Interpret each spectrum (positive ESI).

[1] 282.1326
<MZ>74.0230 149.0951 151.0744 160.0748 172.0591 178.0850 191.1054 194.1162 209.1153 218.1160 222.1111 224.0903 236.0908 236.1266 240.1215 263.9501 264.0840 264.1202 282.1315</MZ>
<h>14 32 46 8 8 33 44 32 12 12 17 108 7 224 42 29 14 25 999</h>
Likely formula C14H19NO5 ([M+H]+, ion C14H20NO5+). tR 1.7 min.
Peak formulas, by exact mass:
  74.0230 = C2H4NO2+
  149.0951 = C10H13O+
  151.0744 = C9H11O2+
  178.0850 = C10H12NO2+
  191.1054 = C12H15O2+
  194.1162 = C11H16NO2+
  209.1153 = C12H17O3+
  218.1160 = C13H16NO2+
  222.1111 = C12H16NO3+
  224.0903 = C11H14NO4+
  236.1266 = C13H18NO3+
  240.1215 = C12H18NO4+
  264.1202 = C14H18NO4+
  282.1315 = precursor
Structure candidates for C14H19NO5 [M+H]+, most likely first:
  CC(=O)C=CC=C(C)C1CNC(C(=O)O)C1CC(=O)O (in silico), p=0.22
  not listed, p=0.78

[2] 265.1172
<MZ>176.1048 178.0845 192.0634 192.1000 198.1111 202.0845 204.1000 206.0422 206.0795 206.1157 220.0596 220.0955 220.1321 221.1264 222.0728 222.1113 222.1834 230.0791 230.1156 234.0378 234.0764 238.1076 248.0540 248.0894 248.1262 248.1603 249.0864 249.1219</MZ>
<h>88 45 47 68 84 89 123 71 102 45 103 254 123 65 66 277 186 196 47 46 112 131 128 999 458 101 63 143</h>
Composition C13H17N2O4+; not identified further. tR 1.9 min.
Peak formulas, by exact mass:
  176.1048 = C11H14NO+
  178.0845 = C10H12NO2+
  192.0634 = C10H10NO3+
  192.1000 = C11H14NO2+
  198.1111 = C10H16NO3+
  202.0845 = C12H12NO2+
  204.1000 = C12H14NO2+
  206.0795 = C11H12NO3+
  206.1157 = C12H16NO2+
  220.0596 = C11H10NO4+
  220.0955 = C12H14NO3+
  221.1264 = C12H17N2O2+
  222.1113 = C12H16NO3+
  230.0791 = C13H12NO3+
  248.0894 = C13H14NO4+

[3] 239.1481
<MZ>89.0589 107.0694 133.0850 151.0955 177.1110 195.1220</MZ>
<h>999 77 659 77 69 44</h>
Composition C10H23O6+; not identified further. Class: Organooxygen compounds. Possibly formed in the source. tR 2.1 min.
Peak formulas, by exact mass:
  89.0589 = C4H9O2+
  107.0694 = C4H11O3+
  133.0850 = C6H13O3+
  151.0955 = C6H15O4+
  177.1110 = C8H17O4+
  195.1220 = C8H19O5+

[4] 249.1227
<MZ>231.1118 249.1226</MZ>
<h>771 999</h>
Likely formula C13H16N2O3 ([M+H]+, ion C13H17N2O3+). tR 2.4 min.
Peak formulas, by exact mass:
  231.1118 = C13H15N2O2+
  249.1226 = precursor
Structure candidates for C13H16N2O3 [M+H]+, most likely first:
  3,3-diethyl-2-oxo-1,4-dihydroquinoxaline-5-carboxylic acid, CCC1(CC)Nc2c(cccc2C(=O)O)NC1=O, p=0.10
  COc1ccc(C(O)c2nccn2C)cc1OC, p=0.04
  not listed, p=0.86

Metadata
Source given for the study: environmental samples
MS platform: LTQ Orbitrap Elite
This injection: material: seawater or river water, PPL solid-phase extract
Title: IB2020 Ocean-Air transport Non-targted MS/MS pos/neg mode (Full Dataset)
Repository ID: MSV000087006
